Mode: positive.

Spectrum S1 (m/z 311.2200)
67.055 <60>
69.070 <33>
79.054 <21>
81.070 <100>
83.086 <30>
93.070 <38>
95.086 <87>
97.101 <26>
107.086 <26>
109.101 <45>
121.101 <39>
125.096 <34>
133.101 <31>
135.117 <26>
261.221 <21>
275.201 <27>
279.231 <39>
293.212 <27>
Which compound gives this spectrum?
Ion formula C18H31O4+; adduct and structure open. (p = 1.00). Eluted at 302 s.
Peaks:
m/z 67.055 C5H7+
m/z 69.070 C5H9+
m/z 79.054 C6H7+
m/z 81.070 C6H9+
m/z 83.086 C6H11+
m/z 93.070 C7H9+
m/z 95.086 C7H11+
m/z 97.101 C7H13+
m/z 107.086 C8H11+
m/z 109.101 C8H13+
m/z 121.101 C9H13+
m/z 125.096 C8H13O+
m/z 133.101 C10H13+
m/z 135.117 C10H15+
m/z 275.201 C18H27O2+
m/z 293.212 C18H29O3+

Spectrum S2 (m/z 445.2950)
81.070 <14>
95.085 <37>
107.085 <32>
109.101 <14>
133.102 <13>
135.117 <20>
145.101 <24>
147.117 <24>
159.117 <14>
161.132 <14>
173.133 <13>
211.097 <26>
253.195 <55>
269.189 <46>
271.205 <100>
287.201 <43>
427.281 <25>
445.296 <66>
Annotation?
Ion formula C27H41O5+; adduct and structure open. Likely class: Steroids and steroid derivatives. (p = 1.00). Eluted at 305 s.
Peaks:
m/z 81.070 C6H9+
m/z 95.085 C7H11+
m/z 107.085 C8H11+
m/z 109.101 C8H13+
m/z 133.102 C10H13+
m/z 135.117 C10H15+
m/z 145.101 C11H13+
m/z 147.117 C11H15+
m/z 159.117 C12H15+
m/z 161.132 C12H17+
m/z 173.133 C13H17+
m/z 211.097 C11H15O4+
m/z 253.195 C19H25+
m/z 271.205 C19H27O+
m/z 287.201 C19H27O2+
m/z 445.296 precursor

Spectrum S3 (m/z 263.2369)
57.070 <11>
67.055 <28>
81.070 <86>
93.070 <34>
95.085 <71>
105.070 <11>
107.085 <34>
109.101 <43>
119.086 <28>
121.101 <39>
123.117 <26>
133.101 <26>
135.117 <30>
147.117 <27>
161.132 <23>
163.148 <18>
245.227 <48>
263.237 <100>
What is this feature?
Ion formula C18H31O+; adduct and structure open. (p = 1.00). Eluted at 305 s.
Peaks:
m/z 57.070 C4H9+
m/z 67.055 C5H7+
m/z 81.070 C6H9+
m/z 93.070 C7H9+
m/z 95.085 C7H11+
m/z 105.070 C8H9+
m/z 107.085 C8H11+
m/z 109.101 C8H13+
m/z 119.086 C9H11+
m/z 121.101 C9H13+
m/z 123.117 C9H15+
m/z 133.101 C10H13+
m/z 135.117 C10H15+
m/z 147.117 C11H15+
m/z 161.132 C12H17+
m/z 163.148 C12H19+
m/z 245.227 C18H29+
m/z 263.237 precursor

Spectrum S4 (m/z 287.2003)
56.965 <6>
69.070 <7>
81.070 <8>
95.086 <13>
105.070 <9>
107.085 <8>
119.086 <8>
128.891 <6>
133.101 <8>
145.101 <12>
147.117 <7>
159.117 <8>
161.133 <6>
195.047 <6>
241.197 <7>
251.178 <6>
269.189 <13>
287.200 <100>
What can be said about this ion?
Ion formula C19H27O2+; adduct and structure open. (p = 0.99). Eluted at 305 s.
Peaks:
m/z 69.070 C5H9+
m/z 81.070 C6H9+
m/z 95.086 C7H11+
m/z 105.070 C8H9+
m/z 107.085 C8H11+
m/z 119.086 C9H11+
m/z 133.101 C10H13+
m/z 145.101 C11H13+
m/z 147.117 C11H15+
m/z 159.117 C12H15+
m/z 161.133 C12H17+
m/z 251.178 C19H23+
m/z 269.189 C19H25O+
m/z 287.200 precursor
Structure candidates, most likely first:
CC12CCC3C(C(O)CC4CC(O)CCC43C)C1CC(O)C2=O as [M+H-2H2O]+, p=13%
CC12CCC3C(COC(=O)C4CC(O)CCC43C)C1CCC2O as [M+H-2H2O]+, p=4%
C=C=CCCC1C(=O)OCC2C(=C)CCC=C(C)CCC21 as [M+H]+, p=3%
none of these, p=80%

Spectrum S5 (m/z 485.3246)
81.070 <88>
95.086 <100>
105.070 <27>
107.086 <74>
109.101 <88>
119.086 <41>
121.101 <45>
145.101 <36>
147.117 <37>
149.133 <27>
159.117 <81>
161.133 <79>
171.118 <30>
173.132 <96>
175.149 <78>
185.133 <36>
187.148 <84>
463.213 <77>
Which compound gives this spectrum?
Best ion formula, uncertain: C30H45O5+. (p = 0.80). Eluted at 308 s.
Peaks:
m/z 81.070 C6H9+
m/z 95.086 C7H11+
m/z 105.070 C8H9+
m/z 107.086 C8H11+
m/z 109.101 C8H13+
m/z 119.086 C9H11+
m/z 121.101 C9H13+
m/z 145.101 C11H13+
m/z 147.117 C11H15+
m/z 149.133 C11H17+
m/z 159.117 C12H15+
m/z 161.133 C12H17+
m/z 171.118 C13H15+
m/z 173.132 C13H17+
m/z 175.149 C13H19+
m/z 185.133 C14H17+
m/z 187.148 C14H19+

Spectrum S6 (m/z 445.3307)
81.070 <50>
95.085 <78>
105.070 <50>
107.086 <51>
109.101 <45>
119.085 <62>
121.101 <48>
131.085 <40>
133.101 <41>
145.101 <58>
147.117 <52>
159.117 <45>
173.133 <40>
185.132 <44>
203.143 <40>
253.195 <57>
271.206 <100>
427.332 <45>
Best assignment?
Ion formula C28H45O4+; adduct and structure open. (p = 0.99). Eluted at 310 s.
Peaks:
m/z 81.070 C6H9+
m/z 95.085 C7H11+
m/z 105.070 C8H9+
m/z 107.086 C8H11+
m/z 109.101 C8H13+
m/z 119.085 C9H11+
m/z 121.101 C9H13+
m/z 131.085 C10H11+
m/z 133.101 C10H13+
m/z 145.101 C11H13+
m/z 147.117 C11H15+
m/z 159.117 C12H15+
m/z 173.133 C13H17+
m/z 185.132 C14H17+
m/z 203.143 C14H19O+
m/z 253.195 C19H25+
m/z 271.206 C19H27O+

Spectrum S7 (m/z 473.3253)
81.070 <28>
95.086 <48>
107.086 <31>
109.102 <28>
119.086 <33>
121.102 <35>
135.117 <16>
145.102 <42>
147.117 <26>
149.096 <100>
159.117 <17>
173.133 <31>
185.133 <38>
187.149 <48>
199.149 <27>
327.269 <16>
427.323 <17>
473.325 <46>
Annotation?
Ion C29H45O5+, likely [M+H]+ of C29H44O5; structure open. (p = 0.91). Eluted at 311 s.
Peaks:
m/z 81.070 C6H9+
m/z 95.086 C7H11+
m/z 107.086 C8H11+
m/z 109.102 C8H13+
m/z 119.086 C9H11+
m/z 121.102 C9H13+
m/z 135.117 C10H15+
m/z 145.102 C11H13+
m/z 147.117 C11H15+
m/z 149.096 C10H13O+
m/z 159.117 C12H15+
m/z 173.133 C13H17+
m/z 185.133 C14H17+
m/z 187.149 C14H19+
m/z 199.149 C15H19+
m/z 327.269 C23H35O+
m/z 427.323 C28H43O3+
m/z 473.325 precursor

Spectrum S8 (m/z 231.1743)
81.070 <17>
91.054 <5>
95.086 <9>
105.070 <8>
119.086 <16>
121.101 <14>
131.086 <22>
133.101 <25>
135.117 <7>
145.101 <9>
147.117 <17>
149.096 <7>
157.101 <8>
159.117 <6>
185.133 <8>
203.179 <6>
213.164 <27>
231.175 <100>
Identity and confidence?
Ion formula C16H23O+; adduct and structure open. (p = 1.00). Eluted at 311 s.
Peaks:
m/z 81.070 C6H9+
m/z 91.054 C7H7+
m/z 95.086 C7H11+
m/z 105.070 C8H9+
m/z 119.086 C9H11+
m/z 121.101 C9H13+
m/z 131.086 C10H11+
m/z 133.101 C10H13+
m/z 135.117 C10H15+
m/z 145.101 C11H13+
m/z 147.117 C11H15+
m/z 149.096 C10H13O+
m/z 157.101 C12H13+
m/z 159.117 C12H15+
m/z 185.133 C14H17+
m/z 203.179 C15H23+
m/z 213.164 C16H21+
m/z 231.175 precursor

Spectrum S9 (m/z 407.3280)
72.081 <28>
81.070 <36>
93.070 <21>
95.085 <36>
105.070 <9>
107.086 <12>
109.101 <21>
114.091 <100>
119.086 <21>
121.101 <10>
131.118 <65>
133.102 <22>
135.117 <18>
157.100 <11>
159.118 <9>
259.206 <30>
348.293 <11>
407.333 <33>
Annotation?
Ion formula C24H43N2O3+; adduct and structure open. (p = 0.92). Eluted at 313 s.
Peaks:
m/z 72.081 C4H10N+
m/z 81.070 C6H9+
m/z 93.070 C7H9+
m/z 95.085 C7H11+
m/z 105.070 C8H9+
m/z 107.086 C8H11+
m/z 109.101 C8H13+
m/z 114.091 C6H12NO+
m/z 119.086 C9H11+
m/z 121.101 C9H13+
m/z 131.118 C6H15N2O+
m/z 133.102 C10H13+
m/z 135.117 C10H15+
m/z 159.118 C12H15+
m/z 259.206 C18H27O+

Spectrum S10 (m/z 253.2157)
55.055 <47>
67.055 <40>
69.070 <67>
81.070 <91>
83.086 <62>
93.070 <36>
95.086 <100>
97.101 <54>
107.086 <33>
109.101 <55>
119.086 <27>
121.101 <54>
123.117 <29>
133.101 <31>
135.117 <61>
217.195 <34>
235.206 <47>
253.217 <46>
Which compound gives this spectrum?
Ion formula C16H29O2+; adduct and structure open. Likely class: Fatty Acyls. (p = 1.00). Eluted at 320 s.
Peaks:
m/z 55.055 C4H7+
m/z 67.055 C5H7+
m/z 69.070 C5H9+
m/z 81.070 C6H9+
m/z 83.086 C6H11+
m/z 93.070 C7H9+
m/z 95.086 C7H11+
m/z 97.101 C7H13+
m/z 107.086 C8H11+
m/z 109.101 C8H13+
m/z 119.086 C9H11+
m/z 121.101 C9H13+
m/z 123.117 C9H15+
m/z 133.101 C10H13+
m/z 135.117 C10H15+
m/z 217.195 C16H25+
m/z 235.206 C16H27O+
m/z 253.217 precursor

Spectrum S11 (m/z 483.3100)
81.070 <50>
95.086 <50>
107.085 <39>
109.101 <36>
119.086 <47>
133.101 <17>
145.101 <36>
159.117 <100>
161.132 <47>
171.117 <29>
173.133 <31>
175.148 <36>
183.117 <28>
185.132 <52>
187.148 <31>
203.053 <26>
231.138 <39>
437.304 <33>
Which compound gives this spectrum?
Ion formula C30H43O5+; adduct and structure open. (p = 0.99). Eluted at 322 s.
Peaks:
m/z 81.070 C6H9+
m/z 95.086 C7H11+
m/z 107.085 C8H11+
m/z 109.101 C8H13+
m/z 119.086 C9H11+
m/z 133.101 C10H13+
m/z 145.101 C11H13+
m/z 159.117 C12H15+
m/z 161.132 C12H17+
m/z 171.117 C13H15+
m/z 173.133 C13H17+
m/z 175.148 C13H19+
m/z 183.117 C14H15+
m/z 185.132 C14H17+
m/z 187.148 C14H19+
m/z 231.138 C15H19O2+
m/z 437.304 C29H41O3+

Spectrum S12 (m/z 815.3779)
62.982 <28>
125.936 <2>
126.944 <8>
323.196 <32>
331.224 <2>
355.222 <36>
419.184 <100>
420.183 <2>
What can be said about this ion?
Unknown. Eluted at 325 s.

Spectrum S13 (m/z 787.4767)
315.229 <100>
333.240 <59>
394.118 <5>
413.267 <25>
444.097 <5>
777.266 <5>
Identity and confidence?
No confident match or formula. Eluted at 326 s.

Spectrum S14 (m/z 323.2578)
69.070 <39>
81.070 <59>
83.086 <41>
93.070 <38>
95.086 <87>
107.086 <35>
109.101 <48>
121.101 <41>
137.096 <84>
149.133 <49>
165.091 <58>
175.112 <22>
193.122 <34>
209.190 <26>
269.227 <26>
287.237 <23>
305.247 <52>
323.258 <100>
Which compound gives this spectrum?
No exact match. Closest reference: FA 20:4 ([M+H]+ 305.2475), shifted by +18.0106 (+H2O). Ion formula C20H35O3+. Suggests water added: a hydrated form, or a less dehydrated ion of the same compound. The formula is firmer than the structure. Eluted at 328 s.
Peaks:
m/z 69.070 C5H9+
m/z 81.070 C6H9+
m/z 83.086 C6H11+
m/z 93.070 C7H9+
m/z 95.086 C7H11+
m/z 107.086 C8H11+
m/z 109.101 C8H13+
m/z 121.101 C9H13+
m/z 137.096 C9H13O+
m/z 149.133 C11H17+
m/z 165.091 C10H13O2+
m/z 175.112 C12H15O+
m/z 193.122 C12H17O2+
m/z 287.237 C20H31O+
m/z 305.247 C20H33O2+
m/z 323.258 precursor

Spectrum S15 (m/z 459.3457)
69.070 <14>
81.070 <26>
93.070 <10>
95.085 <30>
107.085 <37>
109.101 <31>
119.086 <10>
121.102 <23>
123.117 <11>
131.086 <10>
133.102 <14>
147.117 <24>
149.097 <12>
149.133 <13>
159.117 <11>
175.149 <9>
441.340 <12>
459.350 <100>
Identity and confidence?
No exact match. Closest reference: Enoxolone, CC1(C(=O)O)CCC2(C)CCC3(C)C(=C2C1)CC(=O)C1C2(C)CCC(O)C(C)(C)C2CCC13C ([M+H]+ 471.3469), shifted by -12.0000 (-C). Formula C29H46O4, [M+H]+. The scaffold is a hypothesis. Eluted at 328 s.
Peaks:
m/z 69.070 C5H9+
m/z 81.070 C6H9+
m/z 93.070 C7H9+
m/z 95.085 C7H11+
m/z 107.085 C8H11+
m/z 109.101 C8H13+
m/z 119.086 C9H11+
m/z 121.102 C9H13+
m/z 123.117 C9H15+
m/z 131.086 C10H11+
m/z 133.102 C10H13+
m/z 147.117 C11H15+
m/z 149.097 C10H13O+
m/z 149.133 C11H17+
m/z 159.117 C12H15+
m/z 175.149 C13H19+
m/z 459.350 precursor

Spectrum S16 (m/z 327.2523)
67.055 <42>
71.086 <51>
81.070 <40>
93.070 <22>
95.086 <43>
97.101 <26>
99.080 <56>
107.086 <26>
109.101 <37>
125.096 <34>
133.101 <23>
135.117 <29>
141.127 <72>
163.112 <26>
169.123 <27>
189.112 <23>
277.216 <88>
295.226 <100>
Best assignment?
Ion C19H35O4+, likely [M+H]+ of C19H34O4; structure open. Likely class: Fatty Acyls. (p = 0.98). Eluted at 335 s.
Peaks:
m/z 67.055 C5H7+
m/z 71.086 C5H11+
m/z 81.070 C6H9+
m/z 93.070 C7H9+
m/z 95.086 C7H11+
m/z 97.101 C7H13+
m/z 99.080 C6H11O+
m/z 107.086 C8H11+
m/z 109.101 C8H13+
m/z 125.096 C8H13O+
m/z 133.101 C10H13+
m/z 135.117 C10H15+
m/z 141.127 C9H17O+
m/z 163.112 C11H15O+
m/z 169.123 C10H17O2+
m/z 189.112 C9H17O4+
m/z 277.216 C18H29O2+
m/z 295.226 C18H31O3+
Structure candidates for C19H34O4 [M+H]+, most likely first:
CCCCCC(=O)CCCC(=O)CCCCCCCC(=O)OC (in silico), p=12%
none of these, p=88%

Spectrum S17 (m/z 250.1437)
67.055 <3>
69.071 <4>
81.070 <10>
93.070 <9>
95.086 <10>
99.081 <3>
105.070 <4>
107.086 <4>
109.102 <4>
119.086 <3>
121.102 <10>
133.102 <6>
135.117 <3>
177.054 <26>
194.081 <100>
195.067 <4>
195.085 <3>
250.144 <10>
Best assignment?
Ion formula C14H20NO3+; adduct and structure open. (p = 1.00). Eluted at 339 s.
Peaks:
m/z 81.070 C6H9+
m/z 93.070 C7H9+
m/z 95.086 C7H11+
m/z 105.070 C8H9+
m/z 107.086 C8H11+
m/z 109.102 C8H13+
m/z 121.102 C9H13+
m/z 133.102 C10H13+
m/z 177.054 C10H9O3+
m/z 194.081 C10H12NO3+
m/z 250.144 precursor

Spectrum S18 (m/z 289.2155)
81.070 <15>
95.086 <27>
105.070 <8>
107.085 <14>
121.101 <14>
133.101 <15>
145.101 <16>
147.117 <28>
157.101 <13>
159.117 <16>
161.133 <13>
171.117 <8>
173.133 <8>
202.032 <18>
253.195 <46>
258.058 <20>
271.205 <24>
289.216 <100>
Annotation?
Ion formula C19H29O2+; adduct and structure open. Likely class: Steroids and steroid derivatives. (p = 1.00). Eluted at 339 s.
Peaks:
m/z 81.070 C6H9+
m/z 95.086 C7H11+
m/z 105.070 C8H9+
m/z 107.085 C8H11+
m/z 121.101 C9H13+
m/z 133.101 C10H13+
m/z 145.101 C11H13+
m/z 147.117 C11H15+
m/z 157.101 C12H13+
m/z 159.117 C12H15+
m/z 161.133 C12H17+
m/z 171.117 C13H15+
m/z 173.133 C13H17+
m/z 253.195 C19H25+
m/z 271.205 C19H27O+
m/z 289.216 precursor

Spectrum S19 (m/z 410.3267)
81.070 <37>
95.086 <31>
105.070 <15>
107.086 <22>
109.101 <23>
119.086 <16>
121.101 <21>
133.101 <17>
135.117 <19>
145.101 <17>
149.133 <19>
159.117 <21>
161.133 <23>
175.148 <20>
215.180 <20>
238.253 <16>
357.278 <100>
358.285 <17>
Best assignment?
C24H40O4, [M+NH4]+: ChenoDeoxyCholic acid or an isomer (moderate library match). CC(CCC(=O)O)C1CCC2C3C(O)CC4CC(O)CCC4(C)C3CCC12C Alternative with the same formula: Deoxycholic acid (CC(CCC(=O)O)C1CCC2C3CCC4CC(O)CCC4(C)C3CC(O)C12C). (Steroids and steroid derivatives). Eluted at 344 s.
Peaks:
m/z 81.070 C6H9+
m/z 95.086 C7H11+
m/z 105.070 C8H9+
m/z 107.086 C8H11+
m/z 109.101 C8H13+
m/z 119.086 C9H11+
m/z 121.101 C9H13+
m/z 133.101 C10H13+
m/z 135.117 C10H15+
m/z 145.101 C11H13+
m/z 149.133 C11H17+
m/z 159.117 C12H15+
m/z 161.133 C12H17+
m/z 175.148 C13H19+
m/z 215.180 C16H23+
m/z 357.278 C24H37O2+

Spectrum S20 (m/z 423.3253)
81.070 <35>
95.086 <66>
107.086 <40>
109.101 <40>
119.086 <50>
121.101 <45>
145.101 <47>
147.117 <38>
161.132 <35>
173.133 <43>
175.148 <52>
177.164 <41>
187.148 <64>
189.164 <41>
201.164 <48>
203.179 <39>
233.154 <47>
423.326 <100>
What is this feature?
Ion formula C29H43O2+; adduct and structure open. (p = 1.00). Eluted at 347 s.
Peaks:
m/z 81.070 C6H9+
m/z 95.086 C7H11+
m/z 107.086 C8H11+
m/z 109.101 C8H13+
m/z 119.086 C9H11+
m/z 121.101 C9H13+
m/z 145.101 C11H13+
m/z 147.117 C11H15+
m/z 161.132 C12H17+
m/z 173.133 C13H17+
m/z 175.148 C13H19+
m/z 177.164 C13H21+
m/z 187.148 C14H19+
m/z 189.164 C14H21+
m/z 201.164 C15H21+
m/z 203.179 C15H23+
m/z 233.154 C15H21O2+
m/z 423.326 precursor

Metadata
Organism or sample type: Mus musculus
Instrument: Q Exactive
Sample: time: necropsy; sleep: sleep deprivation; method: C18 reverse phase, positive mode, Q Exactive; latitude and longitude as deposited: 42.06 N, 87.67 W; material: stool; extract: methanol-water (1:1); strain: C57BL/6N; treatment: MV
Study: ONR Primary - Stool
Repository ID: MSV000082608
